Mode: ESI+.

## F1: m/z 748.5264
strong (>30%): 748.525 [C43H75NO7P+ (precursor)]
medium (5-30%): 359.259 [C23H35O3+] 390.276 [C20H41NO4P+] 607.506 184.073 [C5H15NO4P+]
weak (<5%): 361.273 [C23H37O3+] 482.261 388.257 185.075 292.302 [C20H38N+] 305.278 133.102 464.311 730.503 385.278 159.116 328.262 389.039 267.212 201.162 131.088 117.072 119.086
Result: The ion is C43H75NO7P+. Class: Glycerophospholipids. Observed at 387 s.

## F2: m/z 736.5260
strong (>30%): 184.074 [C5H15NO4P+]
medium (5-30%): 185.077 186.078
weak (<5%): 125.001 734.208
Result: Level 3: PC O-34:6 | C42H74NO7P | [M+H]+. Observed at 395 s.

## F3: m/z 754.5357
strong (>30%): 613.516 [C40H69O4+] 754.532 [C42H77NO8P+ (precursor)]
medium (5-30%): 327.288 [C20H39O3+]
weak (<5%): 392.282 611.549 450.291
Result: PE 37:4, C42H76NO8P, [M+H]+; phosphatidylethanolamine by its class-specific fragments. Observed at 405 s.

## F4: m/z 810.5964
strong (>30%): 810.596 [C46H85NO8P+ (precursor)] 184.073 [C5H15NO4P+]
medium (5-30%): 807.997
weak (<5%): 125.000 [C2H6O4P+] 524.369 [C26H55NO7P+] 184.962 86.098 526.328
Result: Level 3: PC 38:4 | C46H84NO8P | [M+H]+. Observed at 411 s.

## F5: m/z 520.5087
strong (>30%): 520.510 [C34H66NO2+ (precursor)] 264.268 [C18H34N+] 236.233
medium (5-30%): 282.049 281.049 416.044
weak (<5%): 504.125 282.307 89.060
Result: Fragments are those of a ceramide. Mass fits Cer 18:1;O2/16:0, C34H67NO3, as [M+H-H2O]+. Observed at 415 s.

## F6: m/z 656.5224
strong (>30%): 656.523 [C41H70NO5+ (precursor)] 311.257 [C19H35O3+] 621.486 [C41H65O4+] 337.270 639.498 [C41H67O5+]
medium (5-30%): 335.261 [C21H35O3+] 359.255 385.272 [C25H37O3+] 361.269 591.373 243.215 309.043 267.211 [C20H27+] 147.115
weak (<5%): 285.216 201.161 79.055 [C6H7+] 135.116 [C10H15+] 293.229 [C22H29+] 199.152 295.247 269.223 159.114 239.174 215.134 213.159 203.142 203.177 241.195 339.295 179.140 639.474 95.088 91.054 237.219 197.127
Result: Level 3: DG 16:1_22:6 | C41H66O5 | [M+NH4]+. Observed at 420 s.

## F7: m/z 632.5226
strong (>30%): 597.485 [C39H65O4+] 632.521 [C39H70NO5+ (precursor)] 337.274 [C21H37O3+] 615.496 [C39H67O5+] 335.255
medium (5-30%): 261.221 [C18H29O+] 339.292 243.210 [C18H27+]
weak (<5%): 311.257 [C19H35O3+] 523.447 175.149 [C13H19+] 163.145 135.117 333.239 259.210 503.366 121.101 245.225 177.163 81.071 533.429 161.131 241.192 263.239 425.344 131.091
Result: Likely formula C39H66O5 ([M+NH4]+, ion C39H70NO5+). Class: Glycerolipids. Observed at 423 s.

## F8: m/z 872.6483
strong (>30%): 872.647 [C52H91NO7P+ (precursor)]
medium (5-30%): 184.073 [C5H15NO4P+] 814.617 [C49H85NO6P+]
weak (<5%): 813.624 812.542 815.203 515.250 785.633 785.653
Result: ether phosphatidylcholine; PC O-44:8; C52H90NO7P; [M+H]+. Observed at 430 s.

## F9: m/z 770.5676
strong (>30%): 629.546 184.074 [C5H15NO4P+]
weak (<5%): 759.646
Result: The ion is C43H81NO8P+. Class: Glycerophospholipids. Observed at 433 s.

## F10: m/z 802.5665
strong (>30%): 385.271 [C18H42O6P+] 184.075 [C5H15NO4P+] 796.612 418.311
medium (5-30%): 661.566 [C42H78O3P+] 797.618 788.630 798.617 790.608 780.551 790.639 418.296 [C25H40NO4+] 219.171 789.609 788.600 661.525 [C44H69O4+] 798.642 789.633 742.517 [C44H73NO6P+] 579.545
weak (<5%): 185.077 492.338 797.643 508.287 187.942 220.172
Result: The ion is C47H81NO7P+. Class: Glycerophospholipids. Observed at 436 s.

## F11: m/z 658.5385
strong (>30%): 658.538 [C41H72NO5+ (precursor)] 337.275 [C21H37O3+] 339.289 [C21H39O3+] 623.501 [C41H67O4+] 641.509
medium (5-30%): 359.257 [C23H35O3+] 287.237 [C20H31O+] 361.270 269.229 [C20H29+] 285.218 203.179 [C15H23+]
weak (<5%): 267.210 [C20H27+] 131.085 [C10H11+] 145.102 [C11H13+] 133.102 [C10H13+] 171.117 201.159 187.141 335.249 185.130 129.061 641.564 175.112 259.244 187.146 121.104 109.103
Result: [M+NH4]+ of DG 38:6, C41H68O5 (rule-based lipid annotation). Observed at 438 s.

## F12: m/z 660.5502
strong (>30%): 660.554 [C41H74NO5+ (precursor)] 643.528 [C41H71O5+] 625.518 [C41H69O4+] 337.275 [C21H37O3+]
medium (5-30%): 339.289 [C21H39O3+] 363.288 [C23H39O3+] 361.274 [C23H37O3+] 365.304 [C23H41O3+] 289.251 287.238 [C20H31O+] 389.300 311.264
weak (<5%): 271.238 335.255 93.074 551.475 531.409 314.284 135.122 185.130 556.446 121.100 648.839 261.217 147.122 569.492 505.383 263.237 145.100
Result: Lipid: DG 38:5 (C41H70O5, [M+NH4]+). Observed at 454 s.

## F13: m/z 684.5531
strong (>30%): 339.289 [C21H39O3+] 684.556 [C43H74NO5+ (precursor)]
medium (5-30%): 649.520 [C43H69O4+] 667.530 [C43H71O5+] 385.273 [C25H37O3+] 311.237 [C22H31O+] 293.227 [C22H29+]
weak (<5%): 337.275
Result: Level 3: DG 18:1_22:6 | C43H70O5 | [M+NH4]+. Observed at 454 s.

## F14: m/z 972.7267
strong (>30%): 954.723 [C54H100NO12+] 972.728 [C54H102NO13+ (precursor)] 630.617 [C42H80NO2+]
medium (5-30%): 912.642 648.628 264.269 [C18H34N+] 612.600
weak (<5%): 912.711 614.625 600.606
Result: Tentative: Hex2Cer 18:1;O2/24:1 (C54H101NO13, [M+H]+). (dihexosylceramide). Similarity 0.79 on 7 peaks. Observed at 462 s.

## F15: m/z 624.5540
strong (>30%): 589.519 [C38H69O4+] 325.274 [C20H37O3+] 339.291 [C21H39O3+] 624.553 [C38H74NO5+ (precursor)]
medium (5-30%): 327.288 [C20H39O3+] 337.272 [C21H37O3+]
weak (<5%): 607.521 251.233
Result: Head-group and chain ions give diacylglycerol: DG 17:1_18:1, C38H70O5, [M+NH4]+. Observed at 471 s.

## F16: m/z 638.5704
strong (>30%): 339.290 [C21H39O3+] 603.532 [C39H71O4+]
medium (5-30%): 638.570 [C39H76NO5+ (precursor)] 621.540
weak (<5%): 265.252
Result: Likely formula C39H72O5 ([M+NH4]+, ion C39H76NO5+). Class: Glycerolipids. Observed at 484 s.

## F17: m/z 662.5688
strong (>30%): 339.289 [C21H39O3+] 627.532 [C41H71O4+] 662.570 [C41H76NO5+ (precursor)] 341.304 [C21H41O3+] 645.545 [C41H73O5+]
medium (5-30%): 363.292 289.250 271.243 [C20H31+] 287.239 [C20H31O+] 269.224
weak (<5%): 603.531 205.195 247.245 243.209 135.117 645.592 203.178
Result: Fragments are those of a diacylglycerol. Mass fits DG 38:4, C41H72O5, as [M+NH4]+. Observed at 484 s.

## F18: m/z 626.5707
strong (>30%): 591.539 [C38H71O4+] 626.572 [C38H76NO5+ (precursor)] 339.286 327.287
medium (5-30%): 221.086 327.308 [C24H39+] 296.100 609.167 209.034 297.105 223.079 225.033 222.076
weak (<5%): 295.099 371.129 299.253
Result: Fragments are those of a diacylglycerol. Mass fits DG 17:0_18:1, C38H72O5, as [M+NH4]+. Observed at 494 s.

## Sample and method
Organism: Homo sapiens
Run details: time: visit 3; material: plasma; clinical group: metabolic syndrome
Project: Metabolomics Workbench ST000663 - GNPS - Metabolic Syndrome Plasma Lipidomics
